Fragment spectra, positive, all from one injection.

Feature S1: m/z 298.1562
104.0494|13 C7H6N+,105.0699|15 C8H9+,106.0657|56 C7H8N+,107.0732|42 C7H9N+•,108.0808|66 C7H10N+,116.0486|85 C8H6N+,117.0538|8,118.0652|36 C8H8N+,119.0704|9,120.0816|39 C8H10N+,121.0803|8,130.0666|6,132.0664|7,133.0765|287 C8H9N2+,134.0595|13 C8H8NO+,134.0807|26,148.0759|57 C9H10NO+,149.0790|14,208.0995|7,222.1144|17,223.1243|69 C15H15N2+ (C2H5NO2 lost),224.1245|16,238.1347|7,240.1509|74,241.1530|27,257.2500|9,280.1430|7,298.1560|999 precursor
Call: C17H20N3O2+; most likely C17H19N3O2 as [M+H]+. No structure assigned. It comes off at 160 s.

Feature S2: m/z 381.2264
107.0859|90 C8H11+,121.1038|67,125.0586|59 C7H9O2+,126.0665|63,133.1006|71 C10H13+,145.1001|208 C11H13+,153.0554|73 C8H9O3+,165.0909|64 C10H13O2+,167.1051|63,168.0782|145 C9H12O3+•,169.0853|286 C9H13O3+,173.0962|57 C12H13O+,179.1062|62 C11H15O2+,181.0821|58,195.0993|101,201.0896|87 C13H13O2+,205.1216|218 C13H17O2+,219.1032|69,233.1178|106 C14H17O3+,299.1661|83,313.1798|103 C20H25O3+ (CH8O3 lost),331.1899|999 C20H27O4+ (CH6O2 lost),332.1958|237,349.2019|58 C20H29O5+ (CH4O lost),363.2171|669 C21H31O5+ (H2O lost),364.2187|179,365.2220|60,381.2274|372 precursor
Call: C21H33O6+; most likely C21H32O6 as [M+H]+. No structure assigned. It comes off at 176 s.

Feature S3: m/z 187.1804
130.1594|999 C8H20N+ (C2H3NO lost),131.1620|67,156.1386|188 C9H18NO+ (CH5N lost),185.1152|62,187.1804|536 precursor
Call: C10H23N2O+; most likely C10H22N2O as [M+H]+. No structure assigned. Class: Organic carbonic acids and derivatives. It comes off at 195 s.
Structure candidates for C10H22N2O [M+H]+, most likely first: 1,1-dibutyl-3-methylurea, CCCCN(CCCC)C(=O)NC 14% | something else 86%

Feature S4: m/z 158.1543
102.0907|121 C5H12NO+ (C4H8 lost),103.0949|10,106.9921|10,116.0038|20,146.0034|21,158.1548|999 precursor
Call: C9H20NO+; most likely C9H19NO as [M+H]+. No structure assigned. It comes off at 198 s.

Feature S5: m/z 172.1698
116.1074|88 C6H14NO+ (C4H8 lost),117.1094|16,130.1588|114 C8H20N+ (C2H2O lost),131.1614|46,172.1708|999 precursor
Call: C10H22NO+; most likely C10H21NO as [M+H]+. No structure assigned. Class: Carboxylic acids and derivatives. It comes off at 201 s.
Structure candidates for C10H21NO [M+H]+, most likely first: N,N-Dibutylacetamide, CCCCN(CCCC)C(C)=O 23% | something else 77%

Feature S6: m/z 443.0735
98.0060|45 C4H4NS+,122.9767|115,123.0438|26,124.9734|57,125.0296|29,140.0538|999 C7H10NS+,141.0553|95,142.0488|30,157.0798|198 C7H13N2S+,169.0416|20,183.0590|159 C8H11N2OS+,237.1056|60 C12H17N2OS+,425.0627|181 C17H24Cl3N2O2S+ (H2O lost),426.0649|34,427.0596|172,428.0626|27,443.0727|154 precursor
Call: C17H26Cl3N2O3S+; most likely C17H25Cl3N2O3S as [M+H]+. No structure assigned. It comes off at 204 s.

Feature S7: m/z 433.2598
105.0697|57 C8H9+,107.0497|69 C7H7O+,129.0665|38,134.0687|38,135.0807|999 C9H11O+,136.0835|110,140.0565|105,147.0826|40,162.9888|70,173.0919|37,209.1174|890 C12H17O3+,210.1223|155,218.0636|64,233.0926|54,258.1997|63,265.1806|347 C16H25O3+,266.1830|99,314.1152|37,338.2278|39,355.1932|53,356.1988|43,415.2418|43,417.2274|60 C24H33O6+ (CH4 lost),431.0630|39,431.1314|43,431.2451|62,431.3106|47,433.2626|49 precursor
Call: C25H37O6+; most likely C25H36O6 as [M+H]+. No structure assigned. Class: Benzene and substituted derivatives. It comes off at 224 s.
Structure candidates for C25H36O6 [M+H]+, most likely first: CCCCOCC(O)COc1ccc(C(C)(C)c2ccc(OCC(O)CO)cc2)cc1 51% | CC(C)COCC(O)COc1ccc(C(C)(C)c2ccc(OCC(O)CO)cc2)cc1 (in silico) 3% | something else 46%

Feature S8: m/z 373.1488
105.0694|52 C8H9+,140.0546|49,151.0324|999 C7H7N2S+,152.0367|95,153.0293|74,223.1262|170,254.9920|71,266.0746|113 C15H12N3S+,268.2605|60,373.1479|434 precursor
Call: C22H21N4S+; most likely C22H20N4S as [M+H]+. No structure assigned. It comes off at 250 s.
Structure candidates for C22H20N4S [M+H]+, most likely first: 2-(1,3-benzothiazol-2-yl)-1,3-bis(4-methylphenyl)guanidine, Cc1ccc(NC(=Nc2nc3ccccc3s2)Nc2ccc(C)cc2)cc1 8% | Cc1ccccc1N=C(Nc1nc2ccccc2s1)Nc1ccccc1C (in silico) 6% | something else 86%

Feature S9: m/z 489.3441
105.0713|44,154.0850|116,172.0948|85,200.0732|45,254.1026|47,255.1586|68,256.1667|999 C15H23NNaO+,257.1700|181,264.1642|73,274.1808|91 C17H24NO2+,487.3282|49
Call: C30H46N2NaO2+; most likely C15H23NO as [2M+Na]+. No structure assigned. Class: Benzene and substituted derivatives. Another ion of the same compound would help confirm this. It comes off at 271 s.

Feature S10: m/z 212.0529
109.0111|162 C6H5S+,110.0134|19,179.0700|18,184.0360|10,212.0530|999 precursor
Call: The ion is C13H10NS+. It comes off at 294 s.

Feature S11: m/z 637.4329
111.0447|24,114.0916|40,151.0753|722 C9H11O2+,152.0784|93,196.1347|31,222.1831|28,236.1619|31,244.1331|26,250.1798|108 C15H24NO2+,251.1826|46,264.1591|999 C15H22NO3+,265.1634|340,266.1638|66,346.7017|35,347.7184|22,363.2639|46 C21H35N2O3+,377.2418|147 C21H33N2O4+,378.2459|50,379.2503|23,476.3626|38,504.3396|56,505.3488|42,617.4321|26,637.4326|109 precursor
Call: The ion is C37H57N4O5+. Another ion of the same compound would help confirm this. It comes off at 317 s.

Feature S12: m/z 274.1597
103.0535|26,105.0697|155 C8H9+,106.0742|19,165.0696|35 C13H9+,170.0947|14,180.0797|23,182.0970|706 C13H12N+ (C7H8 lost),183.0988|91,196.1125|27,197.1196|16,274.1599|999 precursor
Call: C20H20N+; most likely C20H19N as [M+H]+. No structure assigned. Class: Benzene and substituted derivatives. It comes off at 412 s.

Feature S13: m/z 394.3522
133.0857|105,134.0893|31,151.0963|111 C6H15O4+,177.1139|49,195.1232|999 C8H19O5+,196.1263|204,197.1284|20,376.2356|23,377.3224|45
Call: C21H48NO5+; most likely C21H44O5 as [M+NH4]+. No structure assigned. Class: Organooxygen compounds. It comes off at 433 s.
Structure candidates for C21H44O5 [M+NH4]+, most likely first: 2-[2-[2-(2-tridecoxyethoxy)ethoxy]ethoxy]ethanol, CCCCCCCCCCCCCOCCOCCOCCOCCO 43% | 2-[2-[2-(2-tridecan-7-yloxyethoxy)ethoxy]ethoxy]ethanol, CCCCCCC(CCCCCC)OCCOCCOCCOCCO 3% | CCCCCCCCCCCC(C)OCCOCCOCCOCCO (in silico) 3% | something else 51%

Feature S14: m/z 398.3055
95.0859|53 C7H11+,105.0701|53 C8H9+,107.0868|37,109.1009|129 C8H13+,115.0540|51 C9H7+,117.0704|241 C9H9+,122.1089|37,123.0781|53,123.1176|37 C9H15+,129.0687|77 C10H9+,131.0847|166 C10H11+,132.0898|34,137.0944|36,143.0873|72,145.0999|31,149.0963|54 C10H13O+,150.0988|39,157.1031|29,163.1454|37,171.1152|52,185.1303|28,225.1628|27 C17H21+,227.1789|125 C17H23+,296.2946|66,305.2302|65,323.2367|46 C23H31O+ (C3H9NO lost),381.2816|62,398.3049|999 precursor
Call: Ion formula probably C26H40NO2+. It comes off at 438 s.

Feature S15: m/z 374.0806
124.0210|19,199.0456|13,224.0421|556 C12H13ClS+•,225.0448|117,226.0384|22,239.0646|13,251.0642|22 C14H16ClS+,257.0215|412 C11H10ClO5+,258.0231|56,259.0179|30 C11H12ClO3S+,374.0805|999 precursor
Call: The ion is C16H21ClNO5S+. It comes off at 457 s.

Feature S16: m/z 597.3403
149.0603|37 C9H9O2+,248.0591|24,259.0947|47,595.3824|32,597.3404|999 precursor
Call: C33H50NaO8+; most likely C33H50O8 as [M+Na]+. No structure assigned. Class: Benzene and substituted derivatives. Another ion of the same compound would help confirm this. It comes off at 487 s.

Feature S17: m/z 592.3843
105.0333|147 C7H5O+,149.0600|999 C9H9O2+,150.0637|123,163.1120|52 C11H15O+,233.1885|75 C16H25O+,277.2219|76,575.3481|41,592.3846|592 precursor
Call: C33H54NO8+; most likely C33H50O8 as [M+NH4]+. No structure assigned. Class: Benzene and substituted derivatives. It comes off at 487 s.
Structure candidates for C33H50O8 [M+NH4]+, most likely first: CCCCCCCCc1ccc(OCCOCCOCCOCCOCCOCCOC(=O)c2ccccc2)cc1 16% | CC(C)(C)CC(C)(C)c1ccc(OCCOCCOCCOCCOCCOCCOC(=O)c2ccccc2)cc1 (in silico) 15% | something else 69%

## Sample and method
Species: Cyanobacteria
Instrument: maXis
Title: Cyanobacteria Plate 32 33 34
Keywords: cyanobacterial extracts
Repository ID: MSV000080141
